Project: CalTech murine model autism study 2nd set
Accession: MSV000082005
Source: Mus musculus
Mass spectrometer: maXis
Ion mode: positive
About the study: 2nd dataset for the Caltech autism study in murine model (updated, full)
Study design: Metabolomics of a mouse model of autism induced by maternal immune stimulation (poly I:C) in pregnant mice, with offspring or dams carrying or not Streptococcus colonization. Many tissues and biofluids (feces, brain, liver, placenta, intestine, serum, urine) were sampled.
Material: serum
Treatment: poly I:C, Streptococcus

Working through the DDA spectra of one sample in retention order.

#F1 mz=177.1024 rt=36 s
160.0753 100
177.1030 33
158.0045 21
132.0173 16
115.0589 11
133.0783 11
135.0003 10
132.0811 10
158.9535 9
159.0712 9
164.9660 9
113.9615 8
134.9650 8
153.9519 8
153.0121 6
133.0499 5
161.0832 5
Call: C10H13N2O+; most likely C10H12N2O as [M+H]+. No structure assigned. Likely class: Indoles and derivatives. Confidence 0.94.
Candidates for C10H12N2O [M+H]+, with the chance of each: 4-Hydroxytryptamine, NCCc1c[nH]c2cccc(O)c12 (0.22); 6-Hydroxytryptamine, NCCc1c[nH]c2cc(O)ccc12 (0.07); none of these (0.71)
Peak assignments: m/z 132.0811 C9H10N+ loss of CH3NO; m/z 160.0753 C10H10NO+ loss of NH3; m/z 177.1030 C10H13N2O+ precursor

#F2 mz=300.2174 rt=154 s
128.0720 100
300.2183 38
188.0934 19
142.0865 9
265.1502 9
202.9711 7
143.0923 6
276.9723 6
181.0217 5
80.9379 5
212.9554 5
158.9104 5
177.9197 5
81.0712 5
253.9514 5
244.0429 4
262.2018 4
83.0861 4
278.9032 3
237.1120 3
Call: The ion is C16H30NO4+. Confidence 0.95.
Peak assignments: m/z 81.0712 C6H9+; m/z 128.0720 C6H10NO2+ loss of C10H20O2; m/z 142.0865 C7H12NO2+ loss of C9H18O2; m/z 188.0934 C8H14NO4+ loss of C8H16; m/z 262.2018 C13H28NO4+ loss of C3H2; m/z 300.2183 C16H30NO4+ precursor

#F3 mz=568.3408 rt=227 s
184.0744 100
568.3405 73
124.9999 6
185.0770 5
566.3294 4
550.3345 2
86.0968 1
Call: The ion is C30H51NO7P+. Confidence 0.99.
Peak assignments: m/z 124.9999 C2H6O4P+; m/z 184.0744 C5H15NO4P+; m/z 568.3405 C30H51NO7P+ precursor

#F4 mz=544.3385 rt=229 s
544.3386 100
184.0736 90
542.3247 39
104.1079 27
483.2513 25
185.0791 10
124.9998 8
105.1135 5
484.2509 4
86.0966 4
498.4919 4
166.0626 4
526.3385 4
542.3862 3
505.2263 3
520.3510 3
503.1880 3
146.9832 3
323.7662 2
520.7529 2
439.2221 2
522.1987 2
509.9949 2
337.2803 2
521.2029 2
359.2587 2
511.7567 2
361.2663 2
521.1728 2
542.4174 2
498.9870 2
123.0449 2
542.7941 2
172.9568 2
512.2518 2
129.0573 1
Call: [M+H]+ of LPC 20:4, C28H50NO7P. Confidence 0.91.
Peak assignments: m/z 86.0966 C5H12N+; m/z 104.1079 C5H14NO+; m/z 124.9998 C2H6O4P+; m/z 166.0626 C5H13NO3P+; m/z 184.0736 C5H15NO4P+; m/z 544.3386 C28H51NO7P+ precursor

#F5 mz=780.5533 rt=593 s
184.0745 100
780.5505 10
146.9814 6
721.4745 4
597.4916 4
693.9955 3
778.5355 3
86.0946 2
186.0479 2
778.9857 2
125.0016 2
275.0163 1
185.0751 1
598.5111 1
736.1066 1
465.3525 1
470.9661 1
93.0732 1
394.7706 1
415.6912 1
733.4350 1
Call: The ion is C42H80NNaO8P+. This ion alone may not settle the call. Confidence 0.98.
Peak assignments: m/z 146.9814 C2H5NaO4P+; m/z 721.4745 C39H71NaO8P+ loss of C3H9N; m/z 780.5505 C42H80NNaO8P+ precursor

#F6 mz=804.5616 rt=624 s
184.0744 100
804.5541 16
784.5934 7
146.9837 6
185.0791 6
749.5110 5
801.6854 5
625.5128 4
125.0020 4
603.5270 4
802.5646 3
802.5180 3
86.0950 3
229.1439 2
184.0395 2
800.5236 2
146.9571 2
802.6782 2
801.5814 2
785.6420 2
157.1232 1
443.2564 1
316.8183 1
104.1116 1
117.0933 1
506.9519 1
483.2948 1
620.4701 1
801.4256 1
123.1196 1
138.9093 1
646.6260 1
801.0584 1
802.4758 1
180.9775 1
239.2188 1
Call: [M+H]+ of PC 38:7, C46H78NO8P. Confidence 0.94.
Peak assignments: m/z 146.9837 C4H4O4P+; m/z 184.0744 C5H15NO4P+; m/z 749.5110 C43H74O8P+ loss of C3H5N; m/z 804.5541 C46H79NO8P+ precursor

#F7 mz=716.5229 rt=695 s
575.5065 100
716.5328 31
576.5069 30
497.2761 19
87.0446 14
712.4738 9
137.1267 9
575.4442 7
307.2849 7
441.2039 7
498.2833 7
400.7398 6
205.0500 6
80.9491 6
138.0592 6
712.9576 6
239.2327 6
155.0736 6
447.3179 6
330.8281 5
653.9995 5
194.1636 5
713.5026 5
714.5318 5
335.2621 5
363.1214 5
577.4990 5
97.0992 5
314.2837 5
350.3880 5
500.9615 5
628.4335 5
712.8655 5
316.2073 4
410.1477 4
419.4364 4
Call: Level 3: PE 34:2 | C39H74NO8P | [M+H]+.
Peak assignments: m/z 87.0446 C4H7O2+; m/z 205.0500 C11H9O4+; m/z 314.2837 C22H36N+; m/z 316.2073 C23H26N+; m/z 575.4442 C32H64O6P+ loss of C7H11NO2; m/z 575.5065 C37H67O4+ loss of C2H8NO4P; m/z 577.4990 C33H70O5P+ loss of C6H5NO3; m/z 628.4335 C34H63NO7P+ loss of C5H12O

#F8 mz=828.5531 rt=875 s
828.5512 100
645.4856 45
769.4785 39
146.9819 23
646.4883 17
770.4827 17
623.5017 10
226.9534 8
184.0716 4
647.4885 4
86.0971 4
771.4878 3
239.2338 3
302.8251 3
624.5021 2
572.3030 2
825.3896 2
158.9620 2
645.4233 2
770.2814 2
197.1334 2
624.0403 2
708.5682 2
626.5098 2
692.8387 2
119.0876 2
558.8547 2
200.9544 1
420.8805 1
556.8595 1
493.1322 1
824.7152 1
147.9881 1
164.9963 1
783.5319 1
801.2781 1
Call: The ion is C46H80NNaO8P+. Likely class: Glycerophospholipids. Confidence 0.98.
Peak assignments: m/z 86.0971 C5H12N+; m/z 146.9819 C2H5NaO4P+; m/z 645.4233 C36H63NaO6P+ loss of C10H17NO2; m/z 769.4785 C43H71NaO8P+ loss of C3H9N; m/z 828.5512 C46H80NNaO8P+ precursor
